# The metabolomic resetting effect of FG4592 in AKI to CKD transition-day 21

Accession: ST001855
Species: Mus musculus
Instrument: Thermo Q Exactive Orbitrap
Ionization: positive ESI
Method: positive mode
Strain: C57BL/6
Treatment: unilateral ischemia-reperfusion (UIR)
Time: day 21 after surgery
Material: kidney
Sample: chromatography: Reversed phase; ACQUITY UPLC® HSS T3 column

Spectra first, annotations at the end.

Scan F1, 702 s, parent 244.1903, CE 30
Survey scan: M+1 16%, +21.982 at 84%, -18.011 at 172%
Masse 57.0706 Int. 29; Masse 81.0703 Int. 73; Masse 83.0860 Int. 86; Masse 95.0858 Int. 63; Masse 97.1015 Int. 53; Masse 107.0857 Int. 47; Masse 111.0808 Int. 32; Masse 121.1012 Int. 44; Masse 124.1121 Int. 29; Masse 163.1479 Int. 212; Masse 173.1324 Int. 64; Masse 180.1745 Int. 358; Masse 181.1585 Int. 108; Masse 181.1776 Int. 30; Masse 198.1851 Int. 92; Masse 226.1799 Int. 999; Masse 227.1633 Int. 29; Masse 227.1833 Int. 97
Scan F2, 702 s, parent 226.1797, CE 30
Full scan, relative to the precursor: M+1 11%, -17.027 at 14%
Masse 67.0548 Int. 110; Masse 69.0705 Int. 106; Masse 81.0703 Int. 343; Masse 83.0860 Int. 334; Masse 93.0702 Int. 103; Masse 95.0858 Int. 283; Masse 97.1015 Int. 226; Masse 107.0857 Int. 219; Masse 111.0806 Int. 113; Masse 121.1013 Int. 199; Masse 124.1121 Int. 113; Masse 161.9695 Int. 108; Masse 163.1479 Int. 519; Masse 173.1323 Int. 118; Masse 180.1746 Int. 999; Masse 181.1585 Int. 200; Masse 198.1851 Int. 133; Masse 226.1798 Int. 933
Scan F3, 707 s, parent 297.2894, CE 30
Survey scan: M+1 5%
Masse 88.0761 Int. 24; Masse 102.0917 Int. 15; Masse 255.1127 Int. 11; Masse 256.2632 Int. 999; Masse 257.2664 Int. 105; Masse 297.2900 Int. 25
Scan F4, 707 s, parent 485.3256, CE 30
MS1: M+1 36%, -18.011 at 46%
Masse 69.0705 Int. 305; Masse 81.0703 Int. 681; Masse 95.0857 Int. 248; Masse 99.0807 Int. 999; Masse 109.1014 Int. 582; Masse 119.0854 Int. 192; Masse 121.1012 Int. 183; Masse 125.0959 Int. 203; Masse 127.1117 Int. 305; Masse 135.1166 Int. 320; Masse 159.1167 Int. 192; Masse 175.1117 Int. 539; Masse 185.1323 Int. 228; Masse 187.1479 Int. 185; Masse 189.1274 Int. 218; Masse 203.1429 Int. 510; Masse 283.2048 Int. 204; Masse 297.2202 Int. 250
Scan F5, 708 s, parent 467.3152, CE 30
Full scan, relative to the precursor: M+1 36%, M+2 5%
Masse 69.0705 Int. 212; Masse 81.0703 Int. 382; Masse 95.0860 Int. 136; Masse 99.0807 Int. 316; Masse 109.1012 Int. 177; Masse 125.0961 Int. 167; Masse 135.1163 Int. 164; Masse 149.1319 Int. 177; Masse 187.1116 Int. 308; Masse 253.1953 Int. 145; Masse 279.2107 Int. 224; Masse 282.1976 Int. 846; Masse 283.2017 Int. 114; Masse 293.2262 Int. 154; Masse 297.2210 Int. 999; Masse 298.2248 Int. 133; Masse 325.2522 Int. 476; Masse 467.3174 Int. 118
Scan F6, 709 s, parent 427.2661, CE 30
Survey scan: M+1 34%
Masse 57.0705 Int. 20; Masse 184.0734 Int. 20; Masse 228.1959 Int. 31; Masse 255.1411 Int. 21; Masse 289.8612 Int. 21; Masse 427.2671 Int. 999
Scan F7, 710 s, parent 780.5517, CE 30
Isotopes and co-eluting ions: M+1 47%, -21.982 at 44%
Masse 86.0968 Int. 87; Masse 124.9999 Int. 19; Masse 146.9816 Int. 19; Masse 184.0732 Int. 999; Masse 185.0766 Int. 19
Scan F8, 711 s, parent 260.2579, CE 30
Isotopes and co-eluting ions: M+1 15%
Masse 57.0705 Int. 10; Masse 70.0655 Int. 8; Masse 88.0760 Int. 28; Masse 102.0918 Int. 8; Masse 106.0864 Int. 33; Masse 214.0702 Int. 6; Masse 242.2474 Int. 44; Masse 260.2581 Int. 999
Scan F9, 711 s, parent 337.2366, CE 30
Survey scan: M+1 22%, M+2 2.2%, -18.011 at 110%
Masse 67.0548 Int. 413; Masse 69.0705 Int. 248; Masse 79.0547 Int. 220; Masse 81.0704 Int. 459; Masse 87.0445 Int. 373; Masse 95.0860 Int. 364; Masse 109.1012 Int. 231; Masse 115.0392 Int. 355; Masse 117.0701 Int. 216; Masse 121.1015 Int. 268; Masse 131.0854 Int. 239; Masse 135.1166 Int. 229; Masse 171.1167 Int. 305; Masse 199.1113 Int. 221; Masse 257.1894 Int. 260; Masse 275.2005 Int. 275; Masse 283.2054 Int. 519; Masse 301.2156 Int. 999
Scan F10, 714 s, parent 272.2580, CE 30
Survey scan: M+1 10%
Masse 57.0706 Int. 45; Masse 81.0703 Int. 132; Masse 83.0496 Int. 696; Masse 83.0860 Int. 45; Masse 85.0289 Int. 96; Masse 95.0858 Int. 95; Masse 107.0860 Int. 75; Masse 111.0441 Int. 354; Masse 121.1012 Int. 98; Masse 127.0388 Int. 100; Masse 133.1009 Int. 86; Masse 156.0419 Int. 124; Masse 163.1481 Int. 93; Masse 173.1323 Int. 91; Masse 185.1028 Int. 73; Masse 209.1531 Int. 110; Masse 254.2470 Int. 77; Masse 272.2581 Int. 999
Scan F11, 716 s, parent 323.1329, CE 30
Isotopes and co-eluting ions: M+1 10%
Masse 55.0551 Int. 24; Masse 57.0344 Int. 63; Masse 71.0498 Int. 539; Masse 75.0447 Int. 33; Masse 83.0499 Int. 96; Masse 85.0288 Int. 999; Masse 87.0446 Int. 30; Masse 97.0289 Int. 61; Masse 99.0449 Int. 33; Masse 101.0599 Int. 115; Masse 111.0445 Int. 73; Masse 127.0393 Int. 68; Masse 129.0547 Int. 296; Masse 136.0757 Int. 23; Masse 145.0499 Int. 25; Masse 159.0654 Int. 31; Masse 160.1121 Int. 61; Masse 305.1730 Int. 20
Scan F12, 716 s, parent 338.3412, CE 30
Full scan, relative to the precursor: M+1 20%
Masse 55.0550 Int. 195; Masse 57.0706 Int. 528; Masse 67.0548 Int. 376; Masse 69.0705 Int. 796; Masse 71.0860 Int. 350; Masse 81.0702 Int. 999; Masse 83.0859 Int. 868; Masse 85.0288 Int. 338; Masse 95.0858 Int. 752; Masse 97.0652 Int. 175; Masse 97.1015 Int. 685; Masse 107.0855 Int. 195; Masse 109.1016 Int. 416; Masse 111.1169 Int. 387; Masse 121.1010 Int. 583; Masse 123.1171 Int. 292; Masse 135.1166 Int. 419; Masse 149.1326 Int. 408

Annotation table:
F1 (244.1903): Ion C13H26NO3+, likely [M+H]+ of C13H25NO3; structure open. Class: Fatty Acyls.
Structure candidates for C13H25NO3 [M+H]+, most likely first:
- 13-amino-13-oxotridecanoic acid, NC(=O)CCCCCCCCCCCC(=O)O (in silico), p=21%
- something else, p=79%
Peaks:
- 81.0703 = C6H9+
- 83.0860 = C6H11+
- 95.0858 = C7H11+
- 97.1015 = C7H13+
- 107.0857 = C8H11+
- 121.1012 = C9H13+
- 163.1479 = C12H19+ (CH7NO3 lost)
- 173.1324 = C13H17+ (H9NO3 lost)
- 180.1745 = C12H22N+ (CH2O2 + H2O lost)
- 181.1585 = C12H21O+ (CH5NO2 lost)
- 198.1851 = C12H24NO+ (CH2O2 lost)
- 226.1799 = C13H24NO2+ (H2O lost)
F2 (226.1797): The ion is C13H24NO2+.
Peaks:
- 67.0548 = C5H7+
- 69.0705 = C5H9+
- 81.0703 = C6H9+
- 83.0860 = C6H11+
- 93.0702 = C7H9+
- 95.0858 = C7H11+
- 97.1015 = C7H13+
- 107.0857 = C8H11+
- 111.0806 = C7H11O+
- 121.1013 = C9H13+
- 124.1121 = C8H14N+
- 163.1479 = C12H19+ (CH5NO2 lost)
- 173.1323 = C13H17+ (2 H2O + NH3 lost)
- 180.1746 = C12H22N+ (CH2O2 lost)
- 181.1585 = C12H21O+ (CH3NO lost)
- 198.1851 = C12H24NO+ (CO lost)
- 226.1798 = precursor
F3 (297.2894): Tentative composition C18H37N2O+.
Peaks:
- 256.2632 = C16H34NO+ (C2H3N lost)
- 297.2900 = precursor
F4 (485.3256): The ion is C30H45O5+.
Peaks:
- 69.0705 = C5H9+
- 81.0703 = C6H9+
- 95.0857 = C7H11+
- 99.0807 = C6H11O+
- 109.1014 = C8H13+
- 119.0854 = C9H11+
- 121.1012 = C9H13+
- 125.0959 = C8H13O+
- 127.1117 = C8H15O+
- 135.1166 = C10H15+
- 159.1167 = C12H15+
- 175.1117 = C12H15O+
- 185.1323 = C14H17+
- 187.1479 = C14H19+
- 189.1274 = C13H17O+
- 203.1429 = C14H19O+
F5 (467.3152): The ion is C30H43O4+. This ion alone may not settle the call. Estimated probability 0.90.
Peaks:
- 69.0705 = C5H9+
- 81.0703 = C6H9+
- 95.0860 = C7H11+
- 99.0807 = C6H11O+
- 109.1012 = C8H13+
- 125.0961 = C8H13O+
- 135.1163 = C10H15+
- 149.1319 = C11H17+
- 187.1116 = C13H15O+
- 253.1953 = C19H25+
- 279.2107 = C21H27+
- 282.1976 = C20H26O+•
- 293.2262 = C22H29+
- 297.2210 = C21H29O+
- 325.2522 = C23H33O+
- 467.3174 = precursor
F6 (427.2661): Unassigned.
F7 (780.5517): Fragments are those of a phosphatidylcholine. Mass fits PC 36:5, C44H78NO8P, as [M+H]+.
Peaks:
- 86.0968 = C5H12N+
- 184.0732 = C5H15NO4P+
F8 (260.2579): The ion is C15H34NO2+. Class: Fatty Acyls.
Peaks:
- 57.0705 = C4H9+
- 242.2474 = C15H32NO+ (H2O lost)
- 260.2581 = precursor
F9 (337.2366): The ion is C20H33O4+. Estimated probability 1.00.
Structure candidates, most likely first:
- dinoprost, CCCCCC(O)C=CC1C(O)CC(O)C1CC=CCCCC(=O)O as [M+H-H2O]+, p=30%
- PGB1, CCCCCC(O)C=CC1=C(CCCCCCC(=O)O)C(=O)CC1 as [M+H]+, p=26%
- Prostaglandin F2-alpha 1,11-lactone, CCCCCC(O)C=CC1C2CC(O)C1CC=CCCCC(=O)O2 as [M+H]+, p=4%
- something else, p=40%
Peaks:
- 67.0548 = C5H7+
- 69.0705 = C5H9+
- 79.0547 = C6H7+
- 81.0704 = C6H9+
- 87.0445 = C4H7O2+
- 95.0860 = C7H11+
- 109.1012 = C8H13+
- 115.0392 = C5H7O3+
- 117.0701 = C9H9+
- 121.1015 = C9H13+
- 131.0854 = C10H11+
- 135.1166 = C10H15+
- 171.1167 = C13H15+
- 275.2005 = C18H27O2+ (C2H6O2 lost)
- 283.2054 = C20H27O+ (3 H2O lost)
- 301.2156 = C20H29O2+ (2 H2O lost)
F10 (272.2580): The ion is C16H34NO2+.
Peaks:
- 57.0706 = C4H9+
- 81.0703 = C6H9+
- 83.0496 = C5H7O+
- 83.0860 = C6H11+
- 85.0289 = C4H5O2+
- 95.0858 = C7H11+
- 107.0860 = C8H11+
- 121.1012 = C9H13+
- 133.1009 = C10H13+
- 272.2581 = precursor
F11 (323.1329): The ion is C13H23O9+. Class: Organooxygen compounds. Estimated probability 1.00.
Structure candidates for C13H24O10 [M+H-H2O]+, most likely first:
- methyl 2-O-fucopyranosyl-galactoside, COC1OC(CO)C(O)C(O)C1OC1OC(C)C(O)C(O)C1O, p=6%
- COC1C(O)C(CO)OC(O)C1OC1OC(C)C(O)C(O)C1O, p=6%
- something else, p=88%
Peaks:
- 57.0344 = C3H5O+
- 71.0498 = C4H7O+
- 83.0499 = C5H7O+
- 85.0288 = C4H5O2+
- 97.0289 = C5H5O2+
- 101.0599 = C5H9O2+
- 111.0445 = C6H7O2+
- 127.0393 = C6H7O3+
- 129.0547 = C6H9O3+
F12 (338.3412): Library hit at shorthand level: FA 22:1 amide | C22H43NO | [M+H]+.
Peaks:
- 55.0550 = C4H7+
- 57.0706 = C4H9+
- 67.0548 = C5H7+
- 69.0705 = C5H9+
- 71.0860 = C5H11+
- 81.0702 = C6H9+
- 83.0859 = C6H11+
- 95.0858 = C7H11+
- 97.0652 = C6H9O+
- 97.1015 = C7H13+
- 107.0855 = C8H11+
- 109.1016 = C8H13+
- 111.1169 = C8H15+
- 121.1010 = C9H13+
- 123.1171 = C9H15+
- 135.1166 = C10H15+
- 149.1326 = C11H17+
